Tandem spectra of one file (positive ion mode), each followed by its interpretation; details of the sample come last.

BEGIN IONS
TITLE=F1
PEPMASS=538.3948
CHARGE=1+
75.044 659 C3H7O2+
85.101 185 C6H13+
93.055 999 C3H9O3+
101.023 31
111.116 31
345.336 210 C21H45O3+ loss of C6H11NO6
END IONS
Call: Likely formula C27H52O9 ([M+NH4]+, ion C27H56NO9+). Class: Organooxygen compounds. It comes off at 405 s.
Possible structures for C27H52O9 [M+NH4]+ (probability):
- CCCCCCCCCCCCCCCCCCOCC(O)COC1OC(C(=O)O)C(O)C(O)C1O (in silico), p=0.14
- CCCCCCCCCCCCCCCCCCOCC(CO)OC1OC(C(=O)O)C(O)C(O)C1O (in silico), p=0.03
- none of these, p=0.83

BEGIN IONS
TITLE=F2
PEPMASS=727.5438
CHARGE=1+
94.065 81 C6H8N+
174.076 83 C7H12NO4+
176.092 83 C7H14NO4+
202.072 78 C8H12NO5+
220.081 999 C8H14NO6+
238.091 166 C8H16NO7+
248.237 920 C17H30N+
266.246 68 C15H33NNaO+
468.294 78 C23H43NNaO7+
709.531 216 C38H74N2NaO8+ loss of H2O
END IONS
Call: Level 4: C38H76N2O9 | [M+Na]+. It comes off at 428 s.

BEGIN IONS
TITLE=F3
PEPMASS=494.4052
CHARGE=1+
75.044 396 C3H7O2+
85.101 361 C6H13+
87.044 146 C4H7O2+
97.028 999 C5H5O2+
115.039 318 C5H7O3+
153.055 459 C8H9O3+
171.065 181 C8H11O4+
189.075 117 C8H13O5+
191.091 179 C8H15O5+
477.380 166 C26H53O7+ loss of NH3
END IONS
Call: Likely formula C26H52O7 ([M+NH4]+, ion C26H56NO7+). Class: Glycerolipids. It comes off at 390 s.
Possible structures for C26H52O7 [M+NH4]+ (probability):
- CCCCCCCCCCCCCCCCCCOCC(O)COC1C(O)C(O)C(O)C1O (in silico), p=0.11
- CC(C)CCCCCCCCCCCCCCCOCC(O)COC1C(O)C(O)C(O)C1O (in silico), p=0.03
- none of these, p=0.86

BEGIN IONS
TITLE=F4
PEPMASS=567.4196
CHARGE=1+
93.070 532 C7H9+
95.085 358 C7H11+
105.070 483 C8H9+
107.085 481 C8H11+
119.085 999 C9H11+
121.101 419 C9H13+
133.101 686 C10H13+
145.101 909 C11H13+
157.101 529 C12H13+
159.117 651 C12H15+
END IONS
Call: Likely formula C40H54O2 ([M+H]+, ion C40H55O2+). Class: Prenol lipids. It comes off at 417 s.
Possible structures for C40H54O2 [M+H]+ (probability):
- Diatoxanthin, CC(C#CC1=C(C)CC(O)CC1(C)C)=CC=CC(C)=CC=CC=C(C)C=CC=C(C)C=CC1=C(C)CC(O)CC1(C)C, p=0.11
- none of these, p=0.89

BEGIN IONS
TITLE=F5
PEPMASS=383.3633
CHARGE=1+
86.096 427 C5H12N+
128.107 469 C7H14NO+
145.133 999 C7H17N2O+
324.326 53 C21H42NO+ loss of C2H5NO
341.352 43 C21H45N2O+ loss of C2H2O
383.364 322 precursor
END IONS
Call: Likely formula C23H46N2O2 ([M+H]+, ion C23H47N2O2+). It comes off at 375 s.
Possible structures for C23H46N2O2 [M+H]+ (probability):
- CCCCCCCCCCCCCCCC(=O)NCCCCCNC(C)=O (in silico), p=0.19
- none of these, p=0.81

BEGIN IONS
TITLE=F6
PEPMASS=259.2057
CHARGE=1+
119.085 437 C9H11+ loss of C9H16O
123.117 207 C9H15+ loss of C9H12O
133.101 308 C10H13+ loss of C8H14O
135.080 297 C9H11O+ loss of C9H16
145.101 262 C11H13+ loss of C7H14O
159.117 280 C12H15+ loss of C6H12O
161.133 254 C12H17+ loss of C6H10O
175.148 999 C13H19+ loss of C5H8O
201.163 251 C15H21+ loss of C3H6O
259.205 389 precursor
END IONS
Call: Ion formula C18H27O+; adduct and structure open. It comes off at 389 s.

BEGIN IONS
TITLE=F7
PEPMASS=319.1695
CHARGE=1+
91.054 249 C7H7+
105.033 125 C7H5O+
105.070 173 C8H9+
143.086 107 C11H11+ loss of C11H12O2
157.064 157 C11H9O+ loss of C11H14O
185.060 200 C12H9O2+ loss of C10H14
195.117 174 C15H15+ loss of C7H8O2
213.127 240 C15H17O+ loss of C7H6O
241.122 999 C16H17O2+ loss of C6H6
319.169 873 precursor
END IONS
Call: Ion formula C22H23O2+; adduct and structure open. It comes off at 372 s.

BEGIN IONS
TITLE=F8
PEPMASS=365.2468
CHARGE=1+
93.070 197 C7H9+
95.085 214 C7H11+
119.086 266 C9H11+
133.065 999 C9H9O+
137.096 199 C9H13O+
145.101 198 C11H13+
157.101 306 C12H13+
161.096 268 C11H13O+
203.143 404 C14H19O+ loss of C11H14O
301.145 206
END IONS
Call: Likely formula C25H32O2 ([M+H]+, ion C25H33O2+). It comes off at 386 s.
Possible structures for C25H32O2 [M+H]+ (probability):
- CC(C=O)=CC=CC=C(C)C=CC=C(C)C=CC1=C(C)C(=O)CCC1(C)C (in silico), p=0.09
- CC(C=CC1=C(O)CCCC1(C)C)=CC=CC(C)=Cc1ccc(O)c(C)c1, p=0.04
- none of these, p=0.87

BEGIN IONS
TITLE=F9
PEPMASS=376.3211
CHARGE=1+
121.065 999 C8H9O+
138.091 355 C8H12NO+
376.321 221 precursor
END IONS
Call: Ion formula C24H42NO2+; adduct and structure open. Class: Phenols. It comes off at 425 s.

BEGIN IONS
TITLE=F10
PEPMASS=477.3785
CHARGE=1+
75.044 330 C3H7O2+
85.101 309 C6H13+
87.044 197 C4H7O2+
97.028 999 C5H5O2+
115.039 261 C5H7O3+
153.055 405 C8H9O3+
155.070 117 C8H11O3+
171.065 138 C8H11O4+
189.076 101 C8H13O5+
191.091 156 C8H15O5+
END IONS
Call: Likely formula C26H52O7 ([M+H]+, ion C26H53O7+). Class: Glycerolipids. It comes off at 390 s.
Possible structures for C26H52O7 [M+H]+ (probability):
- CCCCCCCCCCCCCCCCCCOCC(O)COC1C(O)C(O)C(O)C1O (in silico), p=0.13
- CCCCCCCCCCCCCCCCCCOCC(CO)OC1OCC(O)C(O)C1O, p=0.04
- 2-(2-hydroxy-3-octadecoxypropoxy)oxane-3,4,5-triol, CCCCCCCCCCCCCCCCCCOCC(O)COC1OCC(O)C(O)C1O, p=0.03
- CC(C)CCCCCCCCCCCCCCCOCC(O)COC1C(O)C(O)C(O)C1O (in silico), p=0.03
- none of these, p=0.77

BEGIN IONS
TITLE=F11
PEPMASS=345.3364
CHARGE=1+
75.044 999 C3H7O2+
83.086 65 C6H11+
85.101 441 C6H13+
93.055 761 C3H9O3+
93.918 48
202.158 51
END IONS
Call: Ion formula C21H45O3+; adduct and structure open. Class: Glycerolipids. It comes off at 402 s.

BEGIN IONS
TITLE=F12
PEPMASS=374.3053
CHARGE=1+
93.070 35
121.065 999 C8H9O+
138.091 278 C8H12NO+
374.305 307 precursor
END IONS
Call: Ion formula C24H40NO2+; adduct and structure open. It comes off at 381 s.

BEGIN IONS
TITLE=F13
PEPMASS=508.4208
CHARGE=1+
75.044 269 C3H7O2+
85.101 371 C6H13+
87.044 162 C4H7O2+
97.028 999 C5H5O2+
115.039 364 C5H7O3+
153.055 362 C8H9O3+
171.065 114 C8H11O4+
189.076 114 C8H13O5+
191.091 202 C8H15O5+
225.097 141 C8H17O7+
END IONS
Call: Likely formula C27H54O7 ([M+NH4]+, ion C27H58NO7+). It comes off at 410 s.

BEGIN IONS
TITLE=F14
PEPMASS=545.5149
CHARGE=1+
81.070 836 C6H9+
83.086 387 C6H11+
95.086 999 C7H11+
97.101 471 C7H13+
109.101 631 C8H13+
111.117 200 C8H15+
121.101 255 C9H13+
123.117 406 C9H15+
135.117 230 C10H15+
473.472 242 C33H61O+ loss of H8O4
END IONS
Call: Likely formula C33H68O5 ([M+H]+, ion C33H69O5+). It comes off at 404 s.

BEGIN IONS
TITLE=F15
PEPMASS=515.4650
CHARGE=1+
81.070 817 C6H9+
83.086 335 C6H11+
95.085 999 C7H11+
97.101 398 C7H13+
107.085 156 C8H11+
109.101 597 C8H13+
121.101 383 C9H13+
123.117 250 C9H15+
135.117 318 C10H15+
461.435 453 C31H57O2+ loss of 3 H2O
END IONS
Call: Likely formula C31H62O5 ([M+H]+, ion C31H63O5+). It comes off at 380 s.
Possible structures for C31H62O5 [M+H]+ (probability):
- 2-[2,2,3,3-tetrakis(2-hydroxyethyl)cyclohenicosyl]ethanol, OCCC1CCCCCCCCCCCCCCCCCCC(CCO)(CCO)C1(CCO)CCO, p=0.13
- [2,2,3,3-tetrakis(hydroxymethyl)cyclohexacosyl]methanol, OCC1CCCCCCCCCCCCCCCCCCCCCCCC(CO)(CO)C1(CO)CO, p=0.06
- none of these, p=0.81

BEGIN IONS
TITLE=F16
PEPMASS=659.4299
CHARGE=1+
107.086 75 C8H11+
109.101 999 C8H13+
119.085 144 C9H11+
133.101 87 C10H13+
135.080 104 C9H11O+
145.101 86 C11H13+
147.080 130 C10H11O+
149.096 97 C10H13O+
157.101 108 C12H13+
213.127 74 C15H17O+
END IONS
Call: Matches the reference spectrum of Fucoxanthin. Formula C42H58O6, ion [M+H]+, structure CC(=O)OC1CC(C)(C)C(=C=CC(C)=CC=CC(C)=CC=CC=C(C)C=CC=C(C)C(=O)CC23OC2(C)CC(O)CC3(C)C)C(C)(O)C1. It comes off at 420 s.

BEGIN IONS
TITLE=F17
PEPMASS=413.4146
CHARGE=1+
81.070 265 C6H9+
95.086 517 C7H11+
107.085 252 C8H11+
109.101 443 C8H13+
121.101 400 C9H13+
149.132 460 C11H17+
163.148 999 C12H19+
177.164 289 C13H21+
191.179 368 C14H23+
413.414 898 precursor
END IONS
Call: Ion formula C30H53+; adduct and structure open. It comes off at 424 s.

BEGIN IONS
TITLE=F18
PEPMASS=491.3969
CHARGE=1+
75.044 257 C3H7O2+
85.101 340 C6H13+
87.044 175 C4H7O2+
97.028 999 C5H5O2+
97.101 103 C7H13+
115.039 289 C5H7O3+
136.062 148
153.055 326 C8H9O3+
171.065 133 C8H11O4+
191.092 138 C8H15O5+
END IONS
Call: Likely formula C27H54O7 ([M+H]+, ion C27H55O7+). It comes off at 410 s.
Possible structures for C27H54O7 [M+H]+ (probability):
- CCCCCCCCC(C)CCCCCCCCCOCC(O)COC1C(O)C(O)C(O)C1O (in silico), p=0.08
- CCCCCCCCCCCCCCCCCCCOCC(CO)OC1OCC(O)C(O)C1O, p=0.04
- CCCCCCCCCCCCCCCCCCCOCC(O)COC1C(O)C(O)C(O)C1O (in silico), p=0.03
- none of these, p=0.85

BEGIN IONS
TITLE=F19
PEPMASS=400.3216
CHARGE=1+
81.070 41 C6H9+
93.070 39 C7H9+
95.086 41 C7H11+
121.065 999 C8H9O+
138.091 250 C8H12NO+
400.321 137 precursor
END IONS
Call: Lipid FA 18:2 amide of tyramine (C26H41NO2, [M+H]+), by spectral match. Alternative with the same formula: *NCc1cccc(OC)c1 with * = one 18:2 acyl chain. It comes off at 394 s.

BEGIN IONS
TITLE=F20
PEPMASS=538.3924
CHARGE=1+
75.044 634 C3H7O2+
81.070 56 C6H9+
85.101 348 C6H13+
93.055 999 C3H9O3+
345.336 412 C21H45O3+ loss of C6H11NO6
402.696 66
END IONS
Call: Likely formula C27H52O9 ([M+NH4]+, ion C27H56NO9+). Class: Organooxygen compounds. It comes off at 379 s.
Possible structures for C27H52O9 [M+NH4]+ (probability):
- CCCCCCCCCCCCCCCCCCOCC(O)COC1OC(C(=O)O)C(O)C(O)C1O (in silico), p=0.14
- CCCCCCCCCCCCCCCCCCOCC(CO)OC1OC(C(=O)O)C(O)C(O)C1O (in silico), p=0.03
- none of these, p=0.83

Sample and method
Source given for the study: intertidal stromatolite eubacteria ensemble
MS platform: Q Exactive
Preparation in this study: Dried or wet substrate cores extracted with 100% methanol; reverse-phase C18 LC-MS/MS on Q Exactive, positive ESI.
Extract: methanol (100%)
Time: day 2
Method: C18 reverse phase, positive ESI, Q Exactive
Setting: Middle of pool
Core depth: top
Material: stromatolite substrate core
Project: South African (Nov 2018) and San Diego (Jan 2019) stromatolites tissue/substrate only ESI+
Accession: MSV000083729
